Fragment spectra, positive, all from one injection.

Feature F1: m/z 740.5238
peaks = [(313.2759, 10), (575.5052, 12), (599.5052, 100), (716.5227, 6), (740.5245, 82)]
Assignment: Level 3: PE 36:4 | C41H74NO8P | [M+H]+. RT 381 s.

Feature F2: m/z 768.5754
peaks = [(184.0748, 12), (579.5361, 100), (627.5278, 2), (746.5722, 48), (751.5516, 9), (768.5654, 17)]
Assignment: Fragments: 751.5516 C40H80O10P+, 579.5361 C37H71O4+. Fragments are those of a phosphatidylglycerol (or its isomer BMP). Mass fits PG 34:0, C40H79O10P, as [M+NH4]+. RT 381 s.

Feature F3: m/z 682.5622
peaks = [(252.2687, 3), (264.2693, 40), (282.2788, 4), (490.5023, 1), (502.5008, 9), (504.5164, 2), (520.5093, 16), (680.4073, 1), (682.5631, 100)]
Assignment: Composition C40H76NO7+; not identified further. Class: Sphingolipids. Estimated probability 1.00. RT 369 s.

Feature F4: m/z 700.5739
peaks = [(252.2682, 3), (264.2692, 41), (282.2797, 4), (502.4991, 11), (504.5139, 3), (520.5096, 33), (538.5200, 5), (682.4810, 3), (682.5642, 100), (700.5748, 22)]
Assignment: Assigned ions: 682.5642 C40H76NO7+, 538.5200 C34H68NO3+, 520.5096 C34H66NO2+, 502.4991 C34H64NO+, 282.2797 C18H36NO+, 264.2692 C18H34N+. Level 3: HexCer 18:1;O2/16:0 | C40H77NO8 | [M+H]+. RT 370 s.

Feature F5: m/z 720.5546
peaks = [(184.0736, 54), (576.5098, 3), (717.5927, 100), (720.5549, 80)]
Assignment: Level 3: PC 31:0 | C39H78NO8P | [M+H]+. RT 374 s.

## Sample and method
Source: Mus musculus
Method: QTOF positive mode
Time: 10.4 months of age
Treatment: western diet (maternal)
Material: plasma
Study: Metabolomics Workbench ST000779 - GNPS - Lipidomics pilot project for mice exposure to bisphenol A and high fat diets
Tags: Metabolomics Workbench, ST000779, MS analysis
Repository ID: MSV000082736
